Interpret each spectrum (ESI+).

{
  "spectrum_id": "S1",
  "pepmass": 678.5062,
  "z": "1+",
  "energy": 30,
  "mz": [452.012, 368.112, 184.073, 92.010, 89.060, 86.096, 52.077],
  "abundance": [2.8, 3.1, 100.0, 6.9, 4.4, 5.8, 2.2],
  "annotation": ["", "", "C5H15NO4P+", "", "", "C5H12N+", ""]
}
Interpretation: PC 28:0, C36H72NO8P, [M+H]+; phosphatidylcholine by its class-specific fragments. Retention time: 18.0 min.

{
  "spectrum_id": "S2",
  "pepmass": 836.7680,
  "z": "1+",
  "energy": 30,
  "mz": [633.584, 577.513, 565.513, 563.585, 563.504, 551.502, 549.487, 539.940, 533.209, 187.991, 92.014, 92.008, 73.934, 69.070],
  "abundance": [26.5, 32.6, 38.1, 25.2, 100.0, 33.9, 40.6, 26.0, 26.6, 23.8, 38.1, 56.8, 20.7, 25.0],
  "annotation": ["", "", "", "", "C36H67O4+", "C35H67O4+", "C35H65O4+", "", "", "", "", "", "", "C5H9+"]
}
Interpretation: triacylglycerol; TG 49:1; C52H98O6; [M+NH4]+. Retention time: 15.4 min.

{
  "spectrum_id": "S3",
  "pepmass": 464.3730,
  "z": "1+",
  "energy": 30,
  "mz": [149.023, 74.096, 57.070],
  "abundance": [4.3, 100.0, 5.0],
  "annotation": ["C8H5O3+", "C4H12N+", "C4H9+"]
}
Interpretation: Ion formula probably C28H50NO4+. Confidence 0.78. Retention time: 18.0 min.

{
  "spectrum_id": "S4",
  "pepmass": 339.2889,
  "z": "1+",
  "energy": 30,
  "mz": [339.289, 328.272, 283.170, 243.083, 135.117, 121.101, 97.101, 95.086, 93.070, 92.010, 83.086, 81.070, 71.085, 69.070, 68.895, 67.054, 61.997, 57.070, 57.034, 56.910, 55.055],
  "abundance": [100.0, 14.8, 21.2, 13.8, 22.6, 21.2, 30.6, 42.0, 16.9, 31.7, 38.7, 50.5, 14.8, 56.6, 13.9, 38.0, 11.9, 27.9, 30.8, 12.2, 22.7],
  "annotation": ["C21H39O3+ (precursor)", "", "", "", "C10H15+", "C9H13+", "C7H13+", "C7H11+", "C7H9+", "", "C6H11+", "C6H9+", "C5H11+", "C5H9+", "", "C5H7+", "", "C4H9+", "C3H5O+", "", "C4H7+"]
}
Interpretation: Composition C21H39O3+; not identified further. Likely class: Glycerolipids. Possibly formed in the source. Confidence 1.00. Retention time: 18.1 min.

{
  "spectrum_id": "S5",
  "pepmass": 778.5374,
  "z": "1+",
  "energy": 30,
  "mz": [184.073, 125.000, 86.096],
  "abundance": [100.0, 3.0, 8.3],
  "annotation": ["C5H15NO4P+", "", "C5H12N+"]
}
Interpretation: Fragments are those of a phosphatidylcholine. Mass fits PC 36:6, C44H76NO8P, as [M+H]+. Sum composition; the individual chains are not resolved. Retention time: 17.6 min.

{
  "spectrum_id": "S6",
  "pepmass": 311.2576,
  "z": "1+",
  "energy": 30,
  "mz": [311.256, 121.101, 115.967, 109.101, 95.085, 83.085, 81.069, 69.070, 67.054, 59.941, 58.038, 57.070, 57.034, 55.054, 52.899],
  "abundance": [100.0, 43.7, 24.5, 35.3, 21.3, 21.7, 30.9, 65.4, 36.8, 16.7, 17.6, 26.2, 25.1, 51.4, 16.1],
  "annotation": ["C19H35O3+ (precursor)", "C9H13+ (C10H22O3 lost)", "", "C8H13+", "C7H11+", "C6H11+", "C6H9+", "C5H9+", "C5H7+", "", "", "C4H9+", "C3H5O+", "C4H7+", ""]
}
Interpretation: Composition C19H35O3+; not identified further. Possibly formed in the source. Confidence 1.00. Retention time: 18.1 min.

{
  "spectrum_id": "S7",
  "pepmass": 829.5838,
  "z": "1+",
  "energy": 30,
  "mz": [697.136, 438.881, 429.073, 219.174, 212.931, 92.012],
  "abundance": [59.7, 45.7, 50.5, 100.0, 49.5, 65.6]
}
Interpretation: Not annotated. Retention time: 16.4 min.

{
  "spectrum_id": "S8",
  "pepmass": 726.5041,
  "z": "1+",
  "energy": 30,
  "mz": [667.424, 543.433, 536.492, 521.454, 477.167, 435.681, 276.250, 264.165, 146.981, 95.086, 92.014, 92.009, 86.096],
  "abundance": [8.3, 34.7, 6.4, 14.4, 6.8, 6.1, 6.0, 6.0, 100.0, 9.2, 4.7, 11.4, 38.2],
  "annotation": ["", "", "", "", "", "", "", "", "C2H5NaO4P+", "C7H11+", "", "", "C5H12N+"]
}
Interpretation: [M+Na]+ of PC 30:1, C38H74NO8P. Confidence 0.95. Retention time: 18.2 min.

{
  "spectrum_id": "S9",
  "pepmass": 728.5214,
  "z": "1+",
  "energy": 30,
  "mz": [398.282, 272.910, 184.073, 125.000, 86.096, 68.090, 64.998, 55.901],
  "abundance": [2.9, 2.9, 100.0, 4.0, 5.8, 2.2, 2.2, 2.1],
  "annotation": ["", "", "C5H15NO4P+", "", "C5H12N+", "", "", ""]
}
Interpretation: [M+H]+ of PC 32:3, C40H74NO8P (rule-based lipid annotation). Sum composition; the individual chains are not resolved. Retention time: 17.6 min.

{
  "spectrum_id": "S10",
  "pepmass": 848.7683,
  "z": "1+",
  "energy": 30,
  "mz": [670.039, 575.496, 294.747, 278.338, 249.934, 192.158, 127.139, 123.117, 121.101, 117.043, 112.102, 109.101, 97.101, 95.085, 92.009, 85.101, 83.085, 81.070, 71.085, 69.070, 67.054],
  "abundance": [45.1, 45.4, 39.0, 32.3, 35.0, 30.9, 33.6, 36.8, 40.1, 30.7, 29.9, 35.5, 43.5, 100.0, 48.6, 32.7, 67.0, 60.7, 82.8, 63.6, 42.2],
  "annotation": ["", "", "", "", "", "C9H22NO3+", "", "C9H15+", "C9H13+", "", "", "C8H13+", "C7H13+", "C7H11+", "", "C6H13+", "C6H11+", "C6H9+", "C5H11+", "C5H9+", "C5H7+"]
}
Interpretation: Composition C53H102NO6+; not identified further. Likely class: Glycerolipids. Confidence 1.00. Retention time: 15.8 min.

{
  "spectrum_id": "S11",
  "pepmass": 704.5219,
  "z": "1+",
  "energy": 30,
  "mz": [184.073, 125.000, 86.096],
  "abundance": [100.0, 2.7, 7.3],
  "annotation": ["C5H15NO4P+", "", "C5H12N+"]
}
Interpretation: [M+H]+ of PC 30:1, C38H74NO8P. Confidence 0.99. Retention time: 18.2 min.

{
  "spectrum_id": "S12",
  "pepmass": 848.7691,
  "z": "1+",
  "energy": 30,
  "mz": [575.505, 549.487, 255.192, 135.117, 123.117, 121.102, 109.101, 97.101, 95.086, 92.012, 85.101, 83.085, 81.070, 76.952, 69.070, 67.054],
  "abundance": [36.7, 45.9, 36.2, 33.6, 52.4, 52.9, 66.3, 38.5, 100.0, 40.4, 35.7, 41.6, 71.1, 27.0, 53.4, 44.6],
  "annotation": ["", "C35H65O4+", "", "C10H15+", "C9H15+", "C9H13+", "C8H13+", "C7H13+", "C7H11+", "", "C6H13+", "C6H11+", "C6H9+", "", "C5H9+", "C5H7+"]
}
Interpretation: Ion C53H102NO6+, likely [M+NH4]+ of C53H98O6; structure open. Likely class: Glycerolipids. Confidence 0.98. Retention time: 16.6 min.

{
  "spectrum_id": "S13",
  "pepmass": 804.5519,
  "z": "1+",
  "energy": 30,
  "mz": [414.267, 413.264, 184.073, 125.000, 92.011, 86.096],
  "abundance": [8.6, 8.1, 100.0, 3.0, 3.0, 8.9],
  "annotation": ["", "C19H42O7P+", "C5H15NO4P+", "", "", "C5H12N+"]
}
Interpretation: Fragments are those of a phosphatidylcholine. Mass fits PC 38:7, C46H78NO8P, as [M+H]+. Sum composition; the individual chains are not resolved. Retention time: 18.0 min.

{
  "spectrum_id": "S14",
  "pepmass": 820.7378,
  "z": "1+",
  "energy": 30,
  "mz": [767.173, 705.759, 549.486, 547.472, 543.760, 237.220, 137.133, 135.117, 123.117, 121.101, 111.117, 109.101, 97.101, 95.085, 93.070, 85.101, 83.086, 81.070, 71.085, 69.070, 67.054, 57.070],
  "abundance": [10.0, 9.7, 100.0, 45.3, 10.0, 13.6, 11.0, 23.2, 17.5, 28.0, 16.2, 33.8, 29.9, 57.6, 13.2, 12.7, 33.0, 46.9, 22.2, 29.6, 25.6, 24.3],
  "annotation": ["", "", "C35H65O4+", "C35H63O4+", "", "C16H29O+", "C10H17+", "C10H15+", "C9H15+", "C9H13+", "C8H15+", "C8H13+", "C7H13+", "C7H11+", "C7H9+", "C6H13+", "C6H11+", "C6H9+", "C5H11+", "C5H9+", "C5H7+", "C4H9+"]
}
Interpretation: Level 3: TG 48:2 | C51H94O6 | [M+NH4]+. Only the total of carbons and double bonds is known. Retention time: 15.7 min.

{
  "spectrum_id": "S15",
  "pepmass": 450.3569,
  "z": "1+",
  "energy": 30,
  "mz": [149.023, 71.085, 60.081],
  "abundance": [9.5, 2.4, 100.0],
  "annotation": ["C8H5O3+", "", "C3H10N+"]
}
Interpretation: Composition C27H48NO4+; not identified further. Confidence 0.97. Retention time: 16.7 min.

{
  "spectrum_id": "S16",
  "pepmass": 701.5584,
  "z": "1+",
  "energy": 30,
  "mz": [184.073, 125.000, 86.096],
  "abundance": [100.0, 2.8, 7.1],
  "annotation": ["C5H15NO4P+", "", "C5H12N+"]
}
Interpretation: SM 34:2;O2, C39H77N2O6P, [M+H]+; sphingomyelin by its class-specific fragments. Retention time: 18.2 min.

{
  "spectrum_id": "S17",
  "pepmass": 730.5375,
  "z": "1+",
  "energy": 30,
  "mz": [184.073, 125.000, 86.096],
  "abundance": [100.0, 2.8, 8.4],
  "annotation": ["C5H15NO4P+", "", "C5H12N+"]
}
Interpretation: Composition C40H77NO8P+; not identified further. Likely class: Glycerophospholipids. Confidence 1.00. Retention time: 18.3 min.

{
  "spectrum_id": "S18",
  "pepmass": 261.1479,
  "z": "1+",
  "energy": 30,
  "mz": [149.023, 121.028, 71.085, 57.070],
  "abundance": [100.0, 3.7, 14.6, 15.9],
  "annotation": ["C8H5O3+ (C8H16 lost)", "", "C5H11+ (C11H10O3 lost)", "C4H9+"]
}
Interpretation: Composition C16H21O3+; not identified further. Likely class: Benzene and substituted derivatives. Confidence 1.00. Retention time: 15.4 min.

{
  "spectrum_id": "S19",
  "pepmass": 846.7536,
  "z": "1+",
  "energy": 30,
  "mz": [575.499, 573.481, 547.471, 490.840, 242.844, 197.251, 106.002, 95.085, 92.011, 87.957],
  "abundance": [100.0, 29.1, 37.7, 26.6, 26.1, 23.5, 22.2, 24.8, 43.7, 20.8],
  "annotation": ["", "", "C35H63O4+", "", "", "", "", "C7H11+", "", ""]
}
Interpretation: [M+NH4]+ of TG 50:3, C53H96O6 (rule-based lipid annotation). Retention time: 16.9 min.

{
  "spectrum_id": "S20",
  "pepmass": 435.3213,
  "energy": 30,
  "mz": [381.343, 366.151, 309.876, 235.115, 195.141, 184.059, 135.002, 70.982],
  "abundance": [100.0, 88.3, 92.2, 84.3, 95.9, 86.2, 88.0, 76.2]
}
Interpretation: Not annotated. Retention time: 15.5 min.

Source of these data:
Sample origin: Mus musculus
Acquired on: Thermo Q Exactive Orbitrap
Run details: dose: 100 uM; treatment: iso-FA 16:0[D7] tracer; genotype: Bckdha knockout; strain: 3T3-L1; time: 96 h; cobalamin: 500 nM; material: differentiated adipocytes (cultured cells)
Study: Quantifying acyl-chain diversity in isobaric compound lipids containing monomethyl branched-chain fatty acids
